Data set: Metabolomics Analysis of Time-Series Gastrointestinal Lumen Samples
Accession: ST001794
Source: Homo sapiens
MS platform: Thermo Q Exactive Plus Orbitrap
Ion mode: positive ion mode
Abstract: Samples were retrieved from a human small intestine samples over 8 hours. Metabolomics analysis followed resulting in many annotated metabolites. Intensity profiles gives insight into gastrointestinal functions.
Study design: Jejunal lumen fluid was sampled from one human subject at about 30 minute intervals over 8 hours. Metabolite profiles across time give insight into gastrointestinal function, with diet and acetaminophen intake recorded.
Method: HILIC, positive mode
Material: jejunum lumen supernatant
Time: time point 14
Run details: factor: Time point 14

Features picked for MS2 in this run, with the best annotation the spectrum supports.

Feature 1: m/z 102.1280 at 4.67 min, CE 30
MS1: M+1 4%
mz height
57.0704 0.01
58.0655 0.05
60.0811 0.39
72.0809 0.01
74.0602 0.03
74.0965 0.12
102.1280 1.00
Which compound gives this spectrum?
Composition C6H16N+; not identified further. Class: Organonitrogen compounds. Estimated probability 1.00.
Annotated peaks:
58.0655 = C3H8N+ (C3H8 lost)
60.0811 = C3H10N+ (C3H6 lost)
74.0965 = C4H12N+ (C2H4 lost)
102.1280 = precursor

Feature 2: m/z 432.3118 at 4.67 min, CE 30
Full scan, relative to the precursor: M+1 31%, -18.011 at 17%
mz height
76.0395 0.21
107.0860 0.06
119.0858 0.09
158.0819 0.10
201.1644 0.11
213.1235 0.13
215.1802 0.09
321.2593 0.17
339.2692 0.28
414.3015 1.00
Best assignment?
Composition C26H42NO4+; not identified further. Class: Steroids and steroid derivatives. Estimated probability 1.00.
Annotated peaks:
76.0395 = C2H6NO2+
107.0860 = C8H11+
119.0858 = C9H11+
158.0819 = C7H12NO3+
201.1644 = C15H21+
215.1802 = C16H23+
321.2593 = C24H33+
339.2692 = C24H35O+ (C2H7NO3 lost)
414.3015 = C26H40NO3+ (H2O lost)

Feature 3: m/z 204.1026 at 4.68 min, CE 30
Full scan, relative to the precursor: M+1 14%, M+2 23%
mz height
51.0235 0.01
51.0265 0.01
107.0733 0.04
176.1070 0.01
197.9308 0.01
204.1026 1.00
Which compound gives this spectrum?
Composition C12H14NO2+; not identified further. Estimated probability 0.98.
Annotated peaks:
51.0235 = C4H3+
107.0733 = C7H9N+•
176.1070 = C11H14NO+ (CO lost)
204.1026 = precursor

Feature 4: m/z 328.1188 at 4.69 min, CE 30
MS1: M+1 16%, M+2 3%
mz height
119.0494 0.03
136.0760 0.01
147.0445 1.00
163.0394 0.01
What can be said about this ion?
Composition C18H18NO5+; not identified further. Estimated probability 0.99.
Annotated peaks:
147.0445 = C9H7O2+

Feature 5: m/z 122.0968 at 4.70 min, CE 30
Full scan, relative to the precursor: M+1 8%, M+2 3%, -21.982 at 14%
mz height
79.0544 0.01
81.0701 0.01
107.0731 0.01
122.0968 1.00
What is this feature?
Composition C8H12N+; not identified further. Estimated probability 1.00.
Annotated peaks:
79.0544 = C6H7+ (C2H5N lost)
81.0701 = C6H9+ (C2H3N lost)
107.0731 = C7H9N+•
122.0968 = precursor

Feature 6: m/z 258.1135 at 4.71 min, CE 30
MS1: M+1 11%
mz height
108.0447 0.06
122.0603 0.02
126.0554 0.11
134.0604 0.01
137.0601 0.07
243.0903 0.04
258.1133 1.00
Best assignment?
Ion C15H16NO3+, likely [M+H]+ of C15H15NO3; structure open. Estimated probability 0.88.
Annotated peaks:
108.0447 = C6H6NO+
122.0603 = C7H8NO+
126.0554 = C6H8NO2+
134.0604 = C8H8NO+
137.0601 = C8H9O2+
243.0903 = C14H13NO3+•
258.1133 = precursor

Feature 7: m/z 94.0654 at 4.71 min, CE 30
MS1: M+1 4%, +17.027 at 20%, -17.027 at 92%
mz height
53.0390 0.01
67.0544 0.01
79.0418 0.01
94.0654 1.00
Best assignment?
Composition C6H8N+; not identified further. Class: Pyridines and derivatives. Estimated probability 1.00.
Annotated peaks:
53.0390 = C4H5+ (C2H3N lost)
67.0544 = C5H7+ (HCN lost)
79.0418 = C5H5N+•
94.0654 = precursor

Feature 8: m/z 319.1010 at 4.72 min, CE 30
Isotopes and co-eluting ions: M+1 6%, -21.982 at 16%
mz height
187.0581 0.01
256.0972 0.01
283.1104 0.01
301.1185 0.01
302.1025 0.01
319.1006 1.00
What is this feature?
No annotation.

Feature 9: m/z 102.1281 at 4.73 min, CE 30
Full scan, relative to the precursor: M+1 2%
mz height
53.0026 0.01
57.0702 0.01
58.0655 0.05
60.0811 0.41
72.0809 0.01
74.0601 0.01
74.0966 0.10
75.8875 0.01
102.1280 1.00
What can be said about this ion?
Composition C6H16N+; not identified further. Estimated probability 1.00.
Annotated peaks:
58.0655 = C3H8N+ (C3H8 lost)
60.0811 = C3H10N+ (C3H6 lost)
74.0966 = C4H12N+ (C2H4 lost)
102.1280 = precursor

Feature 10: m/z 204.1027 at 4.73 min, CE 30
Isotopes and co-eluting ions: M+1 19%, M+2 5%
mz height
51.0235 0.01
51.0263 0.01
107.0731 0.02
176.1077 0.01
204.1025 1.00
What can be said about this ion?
Composition C12H14NO2+; not identified further. Estimated probability 0.98.
Annotated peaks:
51.0235 = C4H3+
107.0731 = C7H9N+•
176.1077 = C11H14NO+ (CO lost)
204.1025 = precursor

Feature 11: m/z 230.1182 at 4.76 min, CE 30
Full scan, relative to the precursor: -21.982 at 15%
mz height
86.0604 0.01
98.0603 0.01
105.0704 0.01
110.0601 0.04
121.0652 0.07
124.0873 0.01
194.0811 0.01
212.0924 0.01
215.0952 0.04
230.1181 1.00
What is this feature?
Composition C14H16NO2+; not identified further. Estimated probability 0.97.
Annotated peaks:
86.0604 = C4H8NO+
98.0603 = C5H8NO+
105.0704 = C8H9+
110.0601 = C6H8NO+
121.0652 = C8H9O+
215.0952 = C13H13NO2+•
230.1181 = precursor

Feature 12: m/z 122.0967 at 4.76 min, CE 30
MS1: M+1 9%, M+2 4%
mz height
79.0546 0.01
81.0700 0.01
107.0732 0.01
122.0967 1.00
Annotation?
Composition C8H12N+; not identified further. Estimated probability 1.00.
Annotated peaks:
79.0546 = C6H7+ (C2H5N lost)
81.0700 = C6H9+ (C2H3N lost)
107.0732 = C7H9N+•
122.0967 = precursor

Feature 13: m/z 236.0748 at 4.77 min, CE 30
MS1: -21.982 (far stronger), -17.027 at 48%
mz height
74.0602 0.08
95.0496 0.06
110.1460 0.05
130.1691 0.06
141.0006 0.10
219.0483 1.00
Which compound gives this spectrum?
Best structure, with high confidence: Diphenylsulfone, O=S(=O)(c1ccccc1)c1ccccc1 (C12H10O2S, [M+NH4]+). Class: Benzene and substituted derivatives. Estimated probability 0.94.
Possible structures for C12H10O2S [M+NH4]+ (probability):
Diphenylsulfone, O=S(=O)(c1ccccc1)c1ccccc1 94%
none of these 6%
Annotated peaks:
95.0496 = C6H7O+
141.0006 = C6H5O2S+ from *S(=O)(=O)c1ccccc1
219.0483 = C12H11O2S+ (NH3 lost)

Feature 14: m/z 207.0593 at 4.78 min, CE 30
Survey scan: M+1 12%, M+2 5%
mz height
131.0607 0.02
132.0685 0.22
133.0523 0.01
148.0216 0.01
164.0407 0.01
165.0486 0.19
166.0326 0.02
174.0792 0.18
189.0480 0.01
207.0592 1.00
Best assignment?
Composition C10H11N2OS+; not identified further. Class: Indoles and derivatives. Estimated probability 1.00.
Annotated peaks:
131.0607 = C8H7N2+ (C2H4OS lost)
132.0685 = C8H8N2+•
165.0486 = C8H9N2S+ (C2H2O lost)
166.0326 = C8H8NOS+ (C2H3N lost)
174.0792 = C10H10N2O+•
189.0480 = C10H9N2S+ (H2O lost)
207.0592 = precursor

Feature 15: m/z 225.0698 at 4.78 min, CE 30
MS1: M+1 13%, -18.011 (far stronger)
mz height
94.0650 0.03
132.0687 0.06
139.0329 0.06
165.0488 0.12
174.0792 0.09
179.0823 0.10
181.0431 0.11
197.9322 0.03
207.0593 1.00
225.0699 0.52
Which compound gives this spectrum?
Ion C10H13N2O2S+, likely [M+H]+ of C10H12N2O2S; structure open. Estimated probability 0.72.
Annotated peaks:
139.0329 = C6H7N2S+ (C4H6O2 lost)
165.0488 = C8H9N2S+ (C2H4O2 lost)
179.0823 = C9H11N2O2+ (CH2S lost)
181.0431 = C8H9N2OS+ (C2H4O lost)
207.0593 = C10H11N2OS+ (H2O lost)
225.0699 = precursor

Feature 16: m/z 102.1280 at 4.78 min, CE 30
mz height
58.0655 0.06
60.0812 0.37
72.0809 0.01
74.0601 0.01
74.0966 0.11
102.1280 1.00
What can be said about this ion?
Composition C6H16N+; not identified further. Estimated probability 1.00.
Annotated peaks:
58.0655 = C3H8N+ (C3H8 lost)
60.0812 = C3H10N+ (C3H6 lost)
74.0966 = C4H12N+ (C2H4 lost)
102.1280 = precursor

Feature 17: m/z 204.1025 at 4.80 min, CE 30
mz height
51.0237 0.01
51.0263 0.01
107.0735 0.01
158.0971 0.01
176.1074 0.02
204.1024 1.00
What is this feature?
Composition C12H14NO2+; not identified further. Estimated probability 1.00.
Annotated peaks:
51.0237 = C4H3+
107.0735 = C7H9N+•
158.0971 = C11H12N+ (CH2O2 lost)
176.1074 = C11H14NO+ (CO lost)
204.1024 = precursor

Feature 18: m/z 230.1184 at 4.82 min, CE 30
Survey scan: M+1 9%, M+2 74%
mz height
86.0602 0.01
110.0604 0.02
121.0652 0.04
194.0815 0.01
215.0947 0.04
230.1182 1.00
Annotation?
Composition C14H16NO2+; not identified further. Estimated probability 0.97.
Annotated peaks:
86.0602 = C4H8NO+
110.0604 = C6H8NO+
121.0652 = C8H9O+
215.0947 = C13H13NO2+•
230.1182 = precursor

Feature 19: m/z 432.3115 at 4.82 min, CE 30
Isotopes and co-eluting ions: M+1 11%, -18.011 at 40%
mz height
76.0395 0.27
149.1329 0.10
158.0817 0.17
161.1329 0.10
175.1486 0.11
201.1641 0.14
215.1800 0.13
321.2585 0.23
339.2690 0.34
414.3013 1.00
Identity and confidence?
Composition C26H42NO4+; not identified further. Class: Steroids and steroid derivatives. Possibly formed in the source. Estimated probability 1.00.
Annotated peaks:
76.0395 = C2H6NO2+
149.1329 = C11H17+
158.0817 = C7H12NO3+
161.1329 = C12H17+
175.1486 = C13H19+
201.1641 = C15H21+
215.1800 = C16H23+
321.2585 = C24H33+
339.2690 = C24H35O+ (C2H7NO3 lost)
414.3013 = C26H40NO3+ (H2O lost)

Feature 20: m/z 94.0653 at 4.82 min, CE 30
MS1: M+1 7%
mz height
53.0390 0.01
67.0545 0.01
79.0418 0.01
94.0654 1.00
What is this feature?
Composition C6H8N+; not identified further. Estimated probability 1.00.
Annotated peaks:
53.0390 = C4H5+ (C2H3N lost)
67.0545 = C5H7+ (HCN lost)
79.0418 = C5H5N+•
94.0654 = precursor

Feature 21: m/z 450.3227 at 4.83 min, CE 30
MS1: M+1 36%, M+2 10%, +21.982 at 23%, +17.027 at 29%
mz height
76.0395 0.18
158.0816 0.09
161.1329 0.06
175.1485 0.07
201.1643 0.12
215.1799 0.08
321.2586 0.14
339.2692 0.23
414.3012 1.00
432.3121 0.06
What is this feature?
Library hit: Glycoursodeoxycholic acid; C26H43NO5; [M+H]+; CC(CCC(=O)NCC(=O)O)C1CCC2C3C(O)CC4CC(O)CCC4(C)C3CCC12C. Ambiguous: glycodeoxycholic acid (CC(CCC(=O)NCC(=O)O)C1CCC2C3CCC4CC(O)CCC4(C)C3CC(O)C12C) fits too. Class: Lipids and lipid-like molecules / Steroids and steroid derivatives.
Annotated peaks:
76.0395 = C2H6NO2+
158.0816 = C7H12NO3+
161.1329 = C12H17+
175.1485 = C13H19+
201.1643 = C15H21+
215.1799 = C16H23+
321.2586 = C24H33+
339.2692 = C24H35O+
414.3012 = C26H40NO3+ (2 H2O lost)
432.3121 = C26H42NO4+ (H2O lost)

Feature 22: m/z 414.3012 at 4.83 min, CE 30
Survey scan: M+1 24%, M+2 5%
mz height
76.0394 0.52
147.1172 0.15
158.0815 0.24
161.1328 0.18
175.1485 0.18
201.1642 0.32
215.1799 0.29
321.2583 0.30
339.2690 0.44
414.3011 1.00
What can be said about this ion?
Composition C26H40NO3+; not identified further. Class: Steroids and steroid derivatives. Possibly formed in the source. Estimated probability 1.00.
Annotated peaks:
76.0394 = C2H6NO2+
147.1172 = C11H15+
158.0815 = C7H12NO3+
161.1328 = C12H17+
175.1485 = C13H19+
201.1642 = C15H21+
215.1799 = C16H23+
321.2583 = C24H33+ (C2H7NO3 lost)
339.2690 = C24H35O+ (C2H5NO2 lost)
414.3011 = precursor

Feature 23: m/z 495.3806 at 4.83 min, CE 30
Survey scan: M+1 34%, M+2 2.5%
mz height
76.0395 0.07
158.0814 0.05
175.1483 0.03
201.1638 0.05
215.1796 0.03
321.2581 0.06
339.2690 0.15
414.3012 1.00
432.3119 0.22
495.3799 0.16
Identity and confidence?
Ion C28H51N2O5+, likely [M+NH4]+ of C28H47NO5; structure open. Class: Steroids and steroid derivatives. Estimated probability 0.74.
Possible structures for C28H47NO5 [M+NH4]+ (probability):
CCOC(=O)CNC(=O)CCC(C)C1CCC2C3CCC4CC(O)CCC4(C)C3CC(O)C12C 6%
CCOC(=O)CNC(=O)CCC(C)C1CCC2C3C(O)CC4CC(O)CCC4(C)C3CCC12C 6%
CCOC1CCC2(C)C(C1)CC(O)C1C2CCC2(C)C(C(C)CCC(=O)NCC(=O)O)CCC12 (in silico) 3%
none of these 85%
Annotated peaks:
76.0395 = C2H6NO2+
158.0814 = C7H12NO3+
201.1638 = C15H21+
414.3012 = C26H40NO3+ (C2H11NO2 lost)
432.3119 = C26H42NO4+ (C2H9NO lost)
495.3799 = precursor

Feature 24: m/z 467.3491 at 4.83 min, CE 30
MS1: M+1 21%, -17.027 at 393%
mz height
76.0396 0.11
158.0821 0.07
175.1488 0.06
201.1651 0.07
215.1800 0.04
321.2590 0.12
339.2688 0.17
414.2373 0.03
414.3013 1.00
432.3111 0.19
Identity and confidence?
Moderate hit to Glycoursodeoxycholic acid, CC(CCC(=O)NCC(=O)O)C1CCC2C3C(O)CC4CC(O)CCC4(C)C3CCC12C; C26H43NO5 as [M+NH4]+. The formula is firmer than the structure. Class: Steroids and steroid derivatives.
Annotated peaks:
76.0396 = C2H6NO2+
158.0821 = C7H12NO3+
175.1488 = C13H19+
201.1651 = C15H21+
215.1800 = C16H23+
321.2590 = C24H33+
339.2688 = C24H35O+
414.3013 = C26H40NO3+ (2 H2O + NH3 lost)
432.3111 = C26H42NO4+ (H2O + NH3 lost)

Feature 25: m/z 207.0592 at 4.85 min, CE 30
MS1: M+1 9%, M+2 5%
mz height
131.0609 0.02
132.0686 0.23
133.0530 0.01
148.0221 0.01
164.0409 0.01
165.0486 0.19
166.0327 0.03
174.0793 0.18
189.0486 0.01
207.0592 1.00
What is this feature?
Composition C10H11N2OS+; not identified further. Estimated probability 1.00.
Annotated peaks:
131.0609 = C8H7N2+ (C2H4OS lost)
132.0686 = C8H8N2+•
165.0486 = C8H9N2S+ (C2H2O lost)
166.0327 = C8H8NOS+ (C2H3N lost)
174.0793 = C10H10N2O+•
189.0486 = C10H9N2S+ (H2O lost)
207.0592 = precursor

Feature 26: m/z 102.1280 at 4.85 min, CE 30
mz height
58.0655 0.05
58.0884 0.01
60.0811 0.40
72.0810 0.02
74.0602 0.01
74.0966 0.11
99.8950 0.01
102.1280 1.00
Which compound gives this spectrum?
Composition C6H16N+; not identified further. Class: Organonitrogen compounds. Estimated probability 1.00.
Annotated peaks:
58.0655 = C3H8N+ (C3H8 lost)
60.0811 = C3H10N+ (C3H6 lost)
74.0966 = C4H12N+ (C2H4 lost)
102.1280 = precursor

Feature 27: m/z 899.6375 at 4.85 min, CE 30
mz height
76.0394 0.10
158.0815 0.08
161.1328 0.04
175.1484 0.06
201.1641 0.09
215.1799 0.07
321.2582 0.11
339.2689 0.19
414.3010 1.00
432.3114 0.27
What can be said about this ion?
Composition C52H87N2O10+; not identified further. Class: Steroids and steroid derivatives. Estimated probability 1.00.
Possible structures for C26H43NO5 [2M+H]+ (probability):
glycodeoxycholic acid, CC(CCC(=O)NCC(=O)O)C1CCC2C3CCC4CC(O)CCC4(C)C3CC(O)C12C 30%
Glycoursodeoxycholic acid, CC(CCC(=O)NCC(=O)O)C1CCC2C3C(O)CC4CC(O)CCC4(C)C3CCC12C 29%
Glycohyodeoxycholic acid, CC(CCC(=O)NCC(=O)O)C1CCC2C3CC(O)C4CC(O)CCC4(C)C3CCC12C 4%
none of these 37%
Annotated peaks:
76.0394 = C2H6NO2+
158.0815 = C7H12NO3+
161.1328 = C12H17+
175.1484 = C13H19+
201.1641 = C15H21+
215.1799 = C16H23+
321.2582 = C24H33+
339.2689 = C24H35O+
414.3010 = C26H40NO3+
432.3114 = C26H42NO4+

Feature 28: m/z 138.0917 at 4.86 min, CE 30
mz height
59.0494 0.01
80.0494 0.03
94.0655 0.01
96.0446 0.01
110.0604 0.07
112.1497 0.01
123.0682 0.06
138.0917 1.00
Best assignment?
Ion C8H12NO+, likely [M+H]+ of C8H11NO; structure open. Estimated probability 0.80.
Possible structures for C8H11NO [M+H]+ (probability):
2-Ethyl-3-hydroxy-6-methylpyridine, CCc1nc(C)ccc1O 9%
2-propan-2-ylpyridin-3-ol, CC(C)c1ncccc1O 3%
none of these 88%
Annotated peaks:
59.0494 = C3H7O+ (C5H5N lost)
80.0494 = C5H6N+ (C3H6O lost)
94.0655 = C6H8N+ (C2H4O lost)
96.0446 = C5H6NO+ (C3H6 lost)
110.0604 = C6H8NO+ (C2H4 lost)
123.0682 = C7H9NO+•
138.0917 = precursor

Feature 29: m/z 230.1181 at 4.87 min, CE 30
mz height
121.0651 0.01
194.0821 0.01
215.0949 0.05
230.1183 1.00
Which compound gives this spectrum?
Composition C14H16NO2+; not identified further. Estimated probability 0.94.
Possible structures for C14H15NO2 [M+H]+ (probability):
8-methoxy-2,4-dimethyl-2H,3H-furo[3,2-c]quinolin-5-ium, COc1ccc2nc(C)c3c(c2c1)OC(C)C3 6%
COc1ccc(C)c2c(=O)c3c([nH]c12)CCC3 4%
6-methoxy-2,4-dimethyl-2,3-dihydrofuro[3,2-c]quinoline, COc1cccc2c3c(c(C)nc12)CC(C)O3 4%
none of these 86%
Annotated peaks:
121.0651 = C8H9O+
215.0949 = C13H13NO2+•
230.1183 = precursor

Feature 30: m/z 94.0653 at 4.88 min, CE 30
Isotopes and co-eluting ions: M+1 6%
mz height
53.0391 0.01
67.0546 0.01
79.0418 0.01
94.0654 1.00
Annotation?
Composition C6H8N+; not identified further. Class: Pyridines and derivatives. Estimated probability 1.00.
Annotated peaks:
53.0391 = C4H5+ (C2H3N lost)
67.0546 = C5H7+ (HCN lost)
79.0418 = C5H5N+•
94.0654 = precursor

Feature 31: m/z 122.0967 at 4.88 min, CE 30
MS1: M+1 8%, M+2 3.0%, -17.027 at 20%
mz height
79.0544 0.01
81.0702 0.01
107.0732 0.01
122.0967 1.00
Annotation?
Composition C8H12N+; not identified further. Estimated probability 1.00.
Annotated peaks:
79.0544 = C6H7+ (C2H5N lost)
81.0702 = C6H9+ (C2H3N lost)
107.0732 = C7H9N+•
122.0967 = precursor

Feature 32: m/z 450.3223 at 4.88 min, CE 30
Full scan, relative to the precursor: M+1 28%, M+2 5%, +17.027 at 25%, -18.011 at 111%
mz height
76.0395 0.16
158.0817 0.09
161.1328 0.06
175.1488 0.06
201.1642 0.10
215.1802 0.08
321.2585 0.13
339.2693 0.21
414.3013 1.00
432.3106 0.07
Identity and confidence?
[M+H]+ of Glycoursodeoxycholic acid (C26H43NO5); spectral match. CC(CCC(=O)NCC(=O)O)C1CCC2C3C(O)CC4CC(O)CCC4(C)C3CCC12C Alternative with the same formula: glycodeoxycholic acid (CC(CCC(=O)NCC(=O)O)C1CCC2C3CCC4CC(O)CCC4(C)C3CC(O)C12C).
Annotated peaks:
76.0395 = C2H6NO2+
158.0817 = C7H12NO3+
161.1328 = C12H17+
175.1488 = C13H19+
201.1642 = C15H21+
215.1802 = C16H23+
321.2585 = C24H33+
339.2693 = C24H35O+
414.3013 = C26H40NO3+ (2 H2O lost)
432.3106 = C26H42NO4+ (H2O lost)

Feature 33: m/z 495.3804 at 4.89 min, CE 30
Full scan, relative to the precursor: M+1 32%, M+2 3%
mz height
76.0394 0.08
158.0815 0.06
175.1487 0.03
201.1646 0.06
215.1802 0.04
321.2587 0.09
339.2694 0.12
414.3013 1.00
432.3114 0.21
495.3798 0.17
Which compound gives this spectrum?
Ion C28H51N2O5+, likely [M+NH4]+ of C28H47NO5; structure open. Class: Steroids and steroid derivatives. Estimated probability 0.74.
Possible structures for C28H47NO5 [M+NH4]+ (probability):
CCOC(=O)CNC(=O)CCC(C)C1CCC2C3CCC4CC(O)CCC4(C)C3CC(O)C12C 6%
CCOC(=O)CNC(=O)CCC(C)C1CCC2C3C(O)CC4CC(O)CCC4(C)C3CCC12C 6%
CCOC1CCC2(C)C(C1)CC(O)C1C2CCC2(C)C(C(C)CCC(=O)NCC(=O)O)CCC12 (in silico) 3%
none of these 85%
Annotated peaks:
76.0394 = C2H6NO2+
158.0815 = C7H12NO3+
201.1646 = C15H21+
215.1802 = C16H23+
414.3013 = C26H40NO3+ (C2H11NO2 lost)
432.3114 = C26H42NO4+ (C2H9NO lost)
495.3798 = precursor

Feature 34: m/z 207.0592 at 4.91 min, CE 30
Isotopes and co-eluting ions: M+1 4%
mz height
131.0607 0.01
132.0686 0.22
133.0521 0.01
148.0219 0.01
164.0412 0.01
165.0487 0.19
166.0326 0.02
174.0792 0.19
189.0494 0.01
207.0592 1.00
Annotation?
Ion C10H11N2OS+, likely [M+H]+ of C10H10N2OS; structure open. Class: Indoles and derivatives. Estimated probability 0.99.
Annotated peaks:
131.0607 = C8H7N2+ (C2H4OS lost)
132.0686 = C8H8N2+•
148.0219 = C8H6NS+ (C2H5NO lost)
165.0487 = C8H9N2S+ (C2H2O lost)
166.0326 = C8H8NOS+ (C2H3N lost)
174.0792 = C10H10N2O+•
189.0494 = C10H9N2S+ (H2O lost)
207.0592 = precursor

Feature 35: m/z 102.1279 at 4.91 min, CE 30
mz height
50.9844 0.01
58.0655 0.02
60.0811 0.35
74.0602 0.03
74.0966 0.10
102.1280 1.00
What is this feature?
Composition C6H16N+; not identified further. Estimated probability 1.00.
Annotated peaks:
58.0655 = C3H8N+ (C3H8 lost)
60.0811 = C3H10N+ (C3H6 lost)
74.0966 = C4H12N+ (C2H4 lost)
102.1280 = precursor

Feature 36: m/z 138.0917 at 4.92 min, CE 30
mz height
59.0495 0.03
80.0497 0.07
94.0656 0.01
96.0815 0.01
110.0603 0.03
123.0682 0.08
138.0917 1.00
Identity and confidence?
Composition C8H12NO+; not identified further. Estimated probability 1.00.
Annotated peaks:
59.0495 = C3H7O+ (C5H5N lost)
80.0497 = C5H6N+ (C3H6O lost)
94.0656 = C6H8N+ (C2H4O lost)
96.0815 = C6H10N+ (C2H2O lost)
110.0603 = C6H8NO+ (C2H4 lost)
123.0682 = C7H9NO+•
138.0917 = precursor

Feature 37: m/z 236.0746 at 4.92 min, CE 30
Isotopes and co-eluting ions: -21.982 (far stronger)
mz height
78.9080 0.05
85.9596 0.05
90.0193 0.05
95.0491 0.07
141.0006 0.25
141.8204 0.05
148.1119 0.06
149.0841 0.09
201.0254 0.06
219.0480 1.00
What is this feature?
Best structure, with high confidence: Diphenylsulfone, O=S(=O)(c1ccccc1)c1ccccc1 (C12H10O2S, [M+NH4]+). Class: Benzene and substituted derivatives. Estimated probability 0.93.
Possible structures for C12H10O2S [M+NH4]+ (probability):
Diphenylsulfone, O=S(=O)(c1ccccc1)c1ccccc1 93%
none of these 7%
Annotated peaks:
95.0491 = C6H7O+
141.0006 = C6H5O2S+ from *S(=O)(=O)c1ccccc1
219.0480 = C12H11O2S+ (NH3 lost)

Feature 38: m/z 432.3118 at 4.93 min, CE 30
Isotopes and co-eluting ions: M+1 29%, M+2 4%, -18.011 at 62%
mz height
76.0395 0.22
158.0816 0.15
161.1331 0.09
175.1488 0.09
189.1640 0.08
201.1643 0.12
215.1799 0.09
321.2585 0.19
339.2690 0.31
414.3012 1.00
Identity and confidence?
Composition C26H42NO4+; not identified further. Class: Steroids and steroid derivatives. Possibly formed in the source. Estimated probability 1.00.
Annotated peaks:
76.0395 = C2H6NO2+
158.0816 = C7H12NO3+
161.1331 = C12H17+
175.1488 = C13H19+
189.1640 = C14H21+
201.1643 = C15H21+
215.1799 = C16H23+
321.2585 = C24H33+
339.2690 = C24H35O+ (C2H7NO3 lost)
414.3012 = C26H40NO3+ (H2O lost)
